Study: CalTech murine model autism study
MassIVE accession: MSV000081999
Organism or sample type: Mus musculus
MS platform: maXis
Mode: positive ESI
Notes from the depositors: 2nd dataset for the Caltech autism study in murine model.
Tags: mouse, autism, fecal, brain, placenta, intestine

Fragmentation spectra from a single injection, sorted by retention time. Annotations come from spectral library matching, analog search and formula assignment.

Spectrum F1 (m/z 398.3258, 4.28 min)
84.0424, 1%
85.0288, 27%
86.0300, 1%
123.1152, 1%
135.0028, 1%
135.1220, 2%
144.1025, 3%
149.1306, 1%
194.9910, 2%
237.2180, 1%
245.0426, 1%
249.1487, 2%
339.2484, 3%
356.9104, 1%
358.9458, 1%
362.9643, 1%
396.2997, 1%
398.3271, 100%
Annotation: Ion formula C23H44NO4+; adduct and structure open. Class: Fatty Acyls. (p = 0.98).
Assigned peaks: m/z 85.0288 C4H5O2+ | m/z 398.3271 precursor

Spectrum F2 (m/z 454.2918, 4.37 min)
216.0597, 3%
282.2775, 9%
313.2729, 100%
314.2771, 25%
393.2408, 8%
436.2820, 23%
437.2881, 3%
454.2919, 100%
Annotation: LPE 16:0, C21H44NO7P, [M+H]+; lysophosphatidylethanolamine by its class-specific fragments.
Assigned peaks: m/z 282.2775 C18H36NO+ (C3H9O6P lost) | m/z 313.2729 C19H37O3+ (C2H8NO4P lost) | m/z 436.2820 C21H43NO6P+ (H2O lost) | m/z 454.2919 precursor

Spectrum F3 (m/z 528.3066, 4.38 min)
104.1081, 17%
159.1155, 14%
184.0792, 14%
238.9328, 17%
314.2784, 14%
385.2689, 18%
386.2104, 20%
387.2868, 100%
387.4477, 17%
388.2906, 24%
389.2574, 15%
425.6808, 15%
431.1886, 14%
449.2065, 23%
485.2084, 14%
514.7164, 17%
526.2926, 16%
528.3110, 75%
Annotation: Precursor ion composition C27H47NO7P+; no structure assigned.
Assigned peaks: m/z 159.1155 C12H15+ | m/z 385.2689 C18H42O6P+ (C9H5NO lost) | m/z 387.2868 C25H39O3+ (C2H8NO4P lost) | m/z 528.3110 precursor

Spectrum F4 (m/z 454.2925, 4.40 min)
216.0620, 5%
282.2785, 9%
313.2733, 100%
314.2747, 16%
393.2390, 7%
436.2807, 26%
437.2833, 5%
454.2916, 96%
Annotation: Fragments are those of a lysophosphatidylethanolamine. Mass fits LPE 16:0, C21H44NO7P, as [M+H]+.
Assigned peaks: m/z 216.0620 C5H15NO6P+ | m/z 282.2785 C18H36NO+ (C3H9O6P lost) | m/z 313.2733 C19H37O3+ (C2H8NO4P lost) | m/z 393.2390 C19H38O6P+ (C2H7NO lost) | m/z 436.2807 C21H43NO6P+ (H2O lost) | m/z 454.2916 precursor

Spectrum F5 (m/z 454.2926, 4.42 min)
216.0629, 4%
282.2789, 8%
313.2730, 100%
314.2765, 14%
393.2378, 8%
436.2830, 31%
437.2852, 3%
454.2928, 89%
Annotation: lysophosphatidylethanolamine; LPE 16:0; C21H44NO7P; [M+H]+.
Assigned peaks: m/z 282.2789 C18H36NO+ (C3H9O6P lost) | m/z 313.2730 C19H37O3+ (C2H8NO4P lost) | m/z 393.2378 C19H38O6P+ (C2H7NO lost) | m/z 454.2928 precursor

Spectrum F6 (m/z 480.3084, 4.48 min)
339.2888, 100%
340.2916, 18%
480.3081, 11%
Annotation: Level 3: LPE 18:1 | C23H46NO7P | [M+H]+.
Assigned peaks: m/z 339.2888 C21H39O3+ (C2H8NO4P lost) | m/z 480.3081 precursor

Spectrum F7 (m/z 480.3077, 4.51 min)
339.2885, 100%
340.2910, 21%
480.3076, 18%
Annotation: Lipid: LPE 18:1 (C23H46NO7P, [M+H]+).
Assigned peaks: m/z 339.2885 C21H39O3+ (C2H8NO4P lost) | m/z 480.3076 precursor

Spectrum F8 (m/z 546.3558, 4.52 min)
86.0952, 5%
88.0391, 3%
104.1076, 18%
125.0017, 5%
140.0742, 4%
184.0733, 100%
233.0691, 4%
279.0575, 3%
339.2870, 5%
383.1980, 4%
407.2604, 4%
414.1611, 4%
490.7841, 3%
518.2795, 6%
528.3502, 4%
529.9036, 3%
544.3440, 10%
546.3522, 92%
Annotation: LPC 20:3, C28H52NO7P, [M+H]+; lysophosphatidylcholine by its class-specific fragments.
Assigned peaks: m/z 86.0952 C5H12N+ | m/z 184.0733 C5H15NO4P+ | m/z 339.2870 C21H39O3+ | m/z 546.3522 precursor

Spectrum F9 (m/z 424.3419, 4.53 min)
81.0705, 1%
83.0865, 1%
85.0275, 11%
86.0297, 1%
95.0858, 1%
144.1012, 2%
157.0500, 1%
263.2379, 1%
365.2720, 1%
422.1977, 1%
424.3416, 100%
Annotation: Ion formula C25H46NO4+; adduct and structure open. (p = 1.00).
Assigned peaks: m/z 85.0275 C4H5O2+ | m/z 95.0858 C7H11+ | m/z 144.1012 C7H14NO2+ | m/z 424.3416 precursor

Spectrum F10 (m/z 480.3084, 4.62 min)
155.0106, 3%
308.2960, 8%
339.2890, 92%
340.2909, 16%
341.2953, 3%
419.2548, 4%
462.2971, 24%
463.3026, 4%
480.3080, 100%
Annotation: Lipid: LPE 18:1 (C23H46NO7P, [M+H]+). Double-bond position and branching are not determined.
Assigned peaks: m/z 339.2890 C21H39O3+ (C2H8NO4P lost) | m/z 419.2548 C21H40O6P+ (C2H7NO lost) | m/z 462.2971 C23H45NO6P+ (H2O lost) | m/z 480.3080 precursor

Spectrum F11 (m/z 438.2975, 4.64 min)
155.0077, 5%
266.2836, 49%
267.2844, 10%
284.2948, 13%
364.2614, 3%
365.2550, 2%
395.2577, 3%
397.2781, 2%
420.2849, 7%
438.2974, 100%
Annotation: Ion C21H45NO6P+, likely [M+H]+ of C21H44NO6P; structure open. (p = 0.96).
Assigned peaks: m/z 266.2836 C18H36N+ (C3H9O6P lost) | m/z 284.2948 C18H38NO+ (C3H7O5P lost) | m/z 364.2614 C18H39NO4P+ (C3H6O2 lost) | m/z 420.2849 C21H43NO5P+ (H2O lost) | m/z 438.2974 precursor

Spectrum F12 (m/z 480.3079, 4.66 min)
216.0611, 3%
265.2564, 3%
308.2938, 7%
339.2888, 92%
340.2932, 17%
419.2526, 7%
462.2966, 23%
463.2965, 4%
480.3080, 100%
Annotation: Lipid: LPE 18:1 (C23H46NO7P, [M+H]+). The chain is known only by its carbons and double bonds.
Assigned peaks: m/z 308.2938 C20H38NO+ (C3H9O6P lost) | m/z 339.2888 C21H39O3+ (C2H8NO4P lost) | m/z 419.2526 C21H40O6P+ (C2H7NO lost) | m/z 462.2966 C23H45NO6P+ (H2O lost) | m/z 480.3080 precursor

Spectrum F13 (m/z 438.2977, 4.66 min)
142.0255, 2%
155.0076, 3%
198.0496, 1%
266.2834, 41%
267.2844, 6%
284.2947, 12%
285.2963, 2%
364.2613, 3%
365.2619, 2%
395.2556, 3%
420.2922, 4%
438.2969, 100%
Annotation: Ion C21H45NO6P+, likely [M+H]+ of C21H44NO6P; structure open. (p = 0.96).
Assigned peaks: m/z 266.2834 C18H36N+ (C3H9O6P lost) | m/z 284.2947 C18H38NO+ (C3H7O5P lost) | m/z 364.2613 C18H39NO4P+ (C3H6O2 lost) | m/z 395.2556 C19H40O6P+ (C2H5N lost) | m/z 438.2969 precursor

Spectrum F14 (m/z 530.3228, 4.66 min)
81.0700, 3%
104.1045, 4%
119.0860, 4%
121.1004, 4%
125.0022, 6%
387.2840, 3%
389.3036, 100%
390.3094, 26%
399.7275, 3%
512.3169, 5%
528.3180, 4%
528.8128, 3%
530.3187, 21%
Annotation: LPE 22:4, C27H48NO7P, [M+H]+; lysophosphatidylethanolamine by its class-specific fragments.
Assigned peaks: m/z 119.0860 C9H11+ | m/z 121.1004 C9H13+ | m/z 389.3036 C25H41O3+ (C2H8NO4P lost) | m/z 530.3187 precursor

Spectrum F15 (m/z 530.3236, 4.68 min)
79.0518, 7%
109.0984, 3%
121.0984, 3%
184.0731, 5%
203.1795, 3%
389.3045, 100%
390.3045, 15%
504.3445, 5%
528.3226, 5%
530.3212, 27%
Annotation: Ion formula C27H49NO7P+; adduct and structure open. (p = 0.99).
Assigned peaks: m/z 184.0731 C5H15NO4P+ | m/z 389.3045 C25H41O3+ (C2H8NO4P lost) | m/z 530.3212 precursor

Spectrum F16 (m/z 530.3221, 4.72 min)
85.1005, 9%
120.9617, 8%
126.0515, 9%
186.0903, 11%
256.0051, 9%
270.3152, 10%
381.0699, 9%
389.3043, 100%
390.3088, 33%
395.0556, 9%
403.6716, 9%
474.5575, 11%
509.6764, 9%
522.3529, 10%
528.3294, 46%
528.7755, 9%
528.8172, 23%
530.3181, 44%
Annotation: lysophosphatidylethanolamine; LPE 22:4; C27H48NO7P; [M+H]+.
Assigned peaks: m/z 85.1005 C6H13+ | m/z 186.0903 C12H12NO+ | m/z 270.3152 C18H40N+ | m/z 389.3043 C25H41O3+ (C2H8NO4P lost) | m/z 530.3181 precursor

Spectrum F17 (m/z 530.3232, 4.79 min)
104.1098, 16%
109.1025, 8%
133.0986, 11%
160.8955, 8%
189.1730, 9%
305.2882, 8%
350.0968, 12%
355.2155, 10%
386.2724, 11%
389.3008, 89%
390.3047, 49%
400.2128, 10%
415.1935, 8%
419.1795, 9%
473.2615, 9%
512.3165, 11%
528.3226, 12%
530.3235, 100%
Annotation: Fragments are those of a lysophosphatidylethanolamine. Mass fits LPE 22:4, C27H48NO7P, as [M+H]+.
Assigned peaks: m/z 400.2128 C24H33O3P+• | m/z 530.3235 precursor

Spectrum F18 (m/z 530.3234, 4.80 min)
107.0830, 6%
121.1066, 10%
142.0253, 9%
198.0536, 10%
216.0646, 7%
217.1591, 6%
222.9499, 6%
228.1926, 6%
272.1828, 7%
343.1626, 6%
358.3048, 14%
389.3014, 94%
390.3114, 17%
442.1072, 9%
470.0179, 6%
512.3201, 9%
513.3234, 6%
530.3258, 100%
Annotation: Fragments are those of a lysophosphatidylethanolamine. Mass fits LPE 22:4, C27H48NO7P, as [M+H]+.
Assigned peaks: m/z 142.0253 C2H9NO4P+ | m/z 198.0536 C12H8NO2+ | m/z 216.0646 C12H10NO3+ | m/z 389.3014 C25H41O3+ (C2H8NO4P lost) | m/z 390.3114 C21H45NO3P+ (C6H4O4 lost) | m/z 530.3258 precursor

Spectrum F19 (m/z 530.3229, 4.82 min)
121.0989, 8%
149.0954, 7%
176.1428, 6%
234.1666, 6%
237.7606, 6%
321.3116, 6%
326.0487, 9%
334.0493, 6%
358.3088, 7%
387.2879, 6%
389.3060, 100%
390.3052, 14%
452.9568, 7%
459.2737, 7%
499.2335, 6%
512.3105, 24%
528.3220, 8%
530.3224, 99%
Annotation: Fragments are those of a lysophosphatidylethanolamine. Mass fits LPE 22:4, C27H48NO7P, as [M+H]+. Double-bond position and branching are not determined.
Assigned peaks: m/z 149.0954 C10H13O+ | m/z 176.1428 C12H18N+ | m/z 358.3088 C24H40NO+ (C3H9O6P lost) | m/z 387.2879 C25H39O3+ (C2H10NO4P lost) | m/z 512.3105 C27H47NO6P+ (H2O lost) | m/z 530.3224 precursor

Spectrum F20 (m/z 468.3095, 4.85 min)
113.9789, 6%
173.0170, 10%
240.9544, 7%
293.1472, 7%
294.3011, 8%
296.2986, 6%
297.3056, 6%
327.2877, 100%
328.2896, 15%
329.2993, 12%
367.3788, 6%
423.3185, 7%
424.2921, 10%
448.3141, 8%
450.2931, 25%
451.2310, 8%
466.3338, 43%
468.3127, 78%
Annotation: Fragments are those of a lysophosphatidylethanolamine. Mass fits LPE 17:0, C22H46NO7P, as [M+H]+.
Assigned peaks: m/z 327.2877 C20H39O3+ (C2H8NO4P lost)

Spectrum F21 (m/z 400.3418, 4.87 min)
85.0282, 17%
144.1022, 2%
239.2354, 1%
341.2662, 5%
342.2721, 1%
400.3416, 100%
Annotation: Lipid: CAR 16:0 (C23H45NO4, [M+H]+).
Assigned peaks: m/z 85.0282 C4H5O2+ | m/z 144.1022 C7H14NO2+ | m/z 239.2354 C16H31O+ (C7H15NO3 lost) | m/z 341.2662 C20H37O4+ (C3H9N lost) | m/z 400.3416 precursor

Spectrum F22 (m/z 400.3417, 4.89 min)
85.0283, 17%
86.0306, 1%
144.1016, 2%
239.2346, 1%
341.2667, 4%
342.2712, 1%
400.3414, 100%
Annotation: acylcarnitine; CAR 16:0; C23H45NO4; [M+H]+.
Assigned peaks: m/z 85.0283 C4H5O2+ | m/z 144.1016 C7H14NO2+ | m/z 341.2667 C20H37O4+ (C3H9N lost) | m/z 400.3414 precursor

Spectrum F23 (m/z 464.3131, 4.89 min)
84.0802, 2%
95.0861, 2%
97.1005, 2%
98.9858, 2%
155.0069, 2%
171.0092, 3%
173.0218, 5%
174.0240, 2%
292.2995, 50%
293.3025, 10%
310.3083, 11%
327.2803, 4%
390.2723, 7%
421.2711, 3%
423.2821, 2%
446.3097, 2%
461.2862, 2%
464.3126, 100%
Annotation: C23H46NO6P, [M+H]+: LPE O-18:2 or an isomer (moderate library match).
Assigned peaks: m/z 292.2995 C20H38N+ (C3H9O6P lost) | m/z 310.3083 C20H40NO+ (C3H7O5P lost) | m/z 464.3126 precursor

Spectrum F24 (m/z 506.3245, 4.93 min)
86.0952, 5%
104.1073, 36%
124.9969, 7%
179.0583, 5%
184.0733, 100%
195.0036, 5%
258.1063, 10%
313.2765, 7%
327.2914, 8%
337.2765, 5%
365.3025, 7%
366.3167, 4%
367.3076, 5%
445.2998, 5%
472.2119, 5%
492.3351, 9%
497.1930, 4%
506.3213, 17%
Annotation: Ion formula C25H49NO7P+; adduct and structure open. (p = 0.99).
Assigned peaks: m/z 86.0952 C5H12N+ | m/z 104.1073 C5H14NO+ | m/z 184.0733 C5H15NO4P+ | m/z 195.0036 C5H8O6P+ | m/z 365.3025 C23H41O3+ (C2H8NO4P lost) | m/z 506.3213 precursor

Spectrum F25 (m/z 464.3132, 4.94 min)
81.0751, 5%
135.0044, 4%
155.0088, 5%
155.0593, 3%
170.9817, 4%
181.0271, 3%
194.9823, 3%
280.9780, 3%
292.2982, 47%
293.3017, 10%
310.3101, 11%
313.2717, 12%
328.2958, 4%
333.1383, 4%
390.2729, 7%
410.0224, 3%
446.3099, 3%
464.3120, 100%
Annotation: Ion formula C23H47NO6P+; adduct and structure open. (p = 0.98).
Assigned peaks: m/z 155.0088 C3H8O5P+ | m/z 292.2982 C20H38N+ (C3H9O6P lost) | m/z 310.3101 C20H40NO+ (C3H7O5P lost) | m/z 313.2717 C19H37O3+ (C4H10NO3P lost) | m/z 464.3120 precursor

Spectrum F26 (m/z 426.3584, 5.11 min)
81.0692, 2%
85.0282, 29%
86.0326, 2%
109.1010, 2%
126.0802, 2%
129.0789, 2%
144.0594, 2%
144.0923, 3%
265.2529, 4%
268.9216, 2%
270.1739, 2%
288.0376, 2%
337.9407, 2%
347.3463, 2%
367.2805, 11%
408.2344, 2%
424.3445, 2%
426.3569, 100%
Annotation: Ion formula C25H48NO4+; adduct and structure open. (p = 0.93).
Assigned peaks: m/z 81.0692 C6H9+ | m/z 85.0282 C4H5O2+ | m/z 109.1010 C8H13+ | m/z 426.3569 precursor

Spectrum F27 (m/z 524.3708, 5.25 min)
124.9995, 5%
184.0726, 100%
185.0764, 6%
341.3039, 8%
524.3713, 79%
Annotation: Ion formula C26H55NO7P+; adduct and structure open. (p = 1.00).
Assigned peaks: m/z 124.9995 C2H6O4P+ | m/z 184.0726 C5H15NO4P+ | m/z 341.3039 C21H41O3+ (C5H14NO4P lost) | m/z 524.3713 precursor

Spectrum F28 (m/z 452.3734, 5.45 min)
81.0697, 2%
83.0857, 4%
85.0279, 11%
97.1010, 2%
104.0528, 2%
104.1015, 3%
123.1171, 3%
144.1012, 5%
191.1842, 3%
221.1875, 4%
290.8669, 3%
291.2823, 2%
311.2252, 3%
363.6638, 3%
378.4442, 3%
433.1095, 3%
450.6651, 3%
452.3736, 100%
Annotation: CAR 20:2, C27H49NO4, [M+H]+; acylcarnitine by its class-specific fragments. The chain is known only by its carbons and double bonds.
Assigned peaks: m/z 81.0697 C6H9+ | m/z 83.0857 C6H11+ | m/z 85.0279 C4H5O2+ | m/z 97.1010 C7H13+ | m/z 123.1171 C9H15+ | m/z 144.1012 C7H14NO2+ | m/z 452.3736 precursor

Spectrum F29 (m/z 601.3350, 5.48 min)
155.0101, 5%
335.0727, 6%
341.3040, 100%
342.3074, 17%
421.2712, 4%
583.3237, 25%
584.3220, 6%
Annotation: Lipid LPI 18:0 (C27H53O12P, [M+H]+); chains and positions are not fixed. (p = 0.94).
Assigned peaks: m/z 155.0101 C3H8O5P+ | m/z 335.0727 C9H20O11P+ | m/z 341.3040 C21H41O3+ | m/z 583.3237 C27H52O11P+ (H2O lost)
